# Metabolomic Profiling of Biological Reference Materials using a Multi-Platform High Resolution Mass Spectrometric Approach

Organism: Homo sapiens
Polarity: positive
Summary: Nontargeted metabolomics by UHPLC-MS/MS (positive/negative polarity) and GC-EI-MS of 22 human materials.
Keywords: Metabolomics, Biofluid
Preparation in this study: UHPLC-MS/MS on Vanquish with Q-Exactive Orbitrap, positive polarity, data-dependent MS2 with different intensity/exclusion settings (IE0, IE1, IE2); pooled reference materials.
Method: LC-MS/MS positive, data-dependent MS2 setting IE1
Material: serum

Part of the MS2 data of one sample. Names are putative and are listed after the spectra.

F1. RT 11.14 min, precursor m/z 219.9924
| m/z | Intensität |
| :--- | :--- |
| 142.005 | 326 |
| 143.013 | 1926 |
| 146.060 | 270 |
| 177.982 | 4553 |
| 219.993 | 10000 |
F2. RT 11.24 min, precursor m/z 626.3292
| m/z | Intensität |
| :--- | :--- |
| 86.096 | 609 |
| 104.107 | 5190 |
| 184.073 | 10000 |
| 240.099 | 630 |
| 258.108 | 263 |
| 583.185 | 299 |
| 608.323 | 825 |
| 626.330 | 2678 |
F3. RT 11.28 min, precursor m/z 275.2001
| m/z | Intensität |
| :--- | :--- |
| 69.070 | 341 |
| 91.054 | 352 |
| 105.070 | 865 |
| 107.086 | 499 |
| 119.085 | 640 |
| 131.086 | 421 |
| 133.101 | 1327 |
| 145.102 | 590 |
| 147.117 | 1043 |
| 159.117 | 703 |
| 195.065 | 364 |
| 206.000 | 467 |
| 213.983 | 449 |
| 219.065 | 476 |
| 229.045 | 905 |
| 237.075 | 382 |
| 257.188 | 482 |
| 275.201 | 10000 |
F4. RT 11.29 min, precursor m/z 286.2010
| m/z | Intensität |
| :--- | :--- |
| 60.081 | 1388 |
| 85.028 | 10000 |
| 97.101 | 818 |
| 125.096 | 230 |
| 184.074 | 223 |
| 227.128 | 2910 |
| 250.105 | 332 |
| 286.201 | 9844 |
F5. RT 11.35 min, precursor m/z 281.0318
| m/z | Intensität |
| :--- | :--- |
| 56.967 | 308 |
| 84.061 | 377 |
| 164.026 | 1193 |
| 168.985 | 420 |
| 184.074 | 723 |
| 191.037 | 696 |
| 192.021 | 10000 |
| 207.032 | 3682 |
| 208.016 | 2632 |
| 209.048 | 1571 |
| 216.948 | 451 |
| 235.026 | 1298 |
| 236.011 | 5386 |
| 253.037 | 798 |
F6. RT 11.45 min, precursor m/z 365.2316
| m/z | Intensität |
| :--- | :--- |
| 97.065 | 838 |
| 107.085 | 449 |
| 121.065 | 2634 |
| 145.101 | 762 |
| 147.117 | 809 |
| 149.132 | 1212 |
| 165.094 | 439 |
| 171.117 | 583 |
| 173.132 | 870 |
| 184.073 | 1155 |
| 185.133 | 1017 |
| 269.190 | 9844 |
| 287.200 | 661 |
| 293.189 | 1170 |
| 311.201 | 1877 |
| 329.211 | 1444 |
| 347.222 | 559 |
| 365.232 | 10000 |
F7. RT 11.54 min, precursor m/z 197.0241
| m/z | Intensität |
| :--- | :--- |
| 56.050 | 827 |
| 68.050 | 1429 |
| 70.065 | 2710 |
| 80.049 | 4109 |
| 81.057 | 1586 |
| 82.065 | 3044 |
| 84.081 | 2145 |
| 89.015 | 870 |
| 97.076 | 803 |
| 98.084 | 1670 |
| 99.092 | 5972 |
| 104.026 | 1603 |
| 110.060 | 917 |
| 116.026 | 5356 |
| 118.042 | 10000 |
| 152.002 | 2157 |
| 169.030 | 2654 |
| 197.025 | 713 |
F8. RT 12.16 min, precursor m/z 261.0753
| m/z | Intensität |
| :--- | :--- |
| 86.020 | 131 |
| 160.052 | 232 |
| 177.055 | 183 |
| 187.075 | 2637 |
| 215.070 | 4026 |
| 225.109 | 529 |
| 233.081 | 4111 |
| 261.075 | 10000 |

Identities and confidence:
F1 (219.9924): Fragment formulas: 177.982 C6H6Cl2NO+, 142.005 C6H5ClNO+. Likely formula C8H7Cl2NO2 ([M+H]+, ion C8H8Cl2NO2+). (p = 1.00).
Candidates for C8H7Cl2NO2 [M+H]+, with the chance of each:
- N-(3,5-dichloro-4-hydroxyphenyl)acetamide, CC(=O)Nc1cc(Cl)c(O)c(Cl)c1, p=46%
- N-(2,5-dichloro-4-hydroxyphenyl)acetamide, CC(=O)Nc1cc(Cl)c(O)cc1Cl, p=3%
- something else, p=51%
F2 (626.3292): Peaks explained: 240.099 C8H19NO5P+, 184.073 C5H15NO4P+, 104.107 C5H14NO+, 86.096 C5H12N+. Likely formula C28H52NO12P ([M+H]+, ion C28H53NO12P+). (p = 0.94)
F3 (275.2001): Peaks explained: 159.117 C12H15+, 147.117 C11H15+, 145.102 C11H13+, 133.101 C10H13+, 119.085 C9H11+, 105.070 C8H9+. Ion formula C18H27O2+; adduct and structure open. (p = 1.00)
F4 (286.2010): Lipid: CAR 8:1 (C15H27NO4, [M+H]+). Double-bond position and branching are not determined.
F5 (281.0318): Ion formula C12H10ClN2O4+; adduct and structure open.
Candidates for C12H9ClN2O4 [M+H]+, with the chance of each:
- O=C1NC2(C(=O)O)CCC(=O)N2c2ccc(Cl)cc21, p=10%
- something else, p=90%
F6 (365.2316): Peaks explained: 329.211 C21H29O3+, 311.201 C21H27O2+, 269.190 C19H25O+, 121.065 C8H9O+. Ion formula probably C21H33O5+. Class: Steroids and steroid derivatives. (p = 0.70)
F7 (197.0241): Ion formula C6H11Cl2N2O+; adduct and structure open. This ion alone may not settle the call.
F8 (261.0753): Main product ions: 233.081 C13H13O4+, 215.070 C13H11O3+. Ion formula C14H13O5+; adduct and structure open. (p = 0.99)
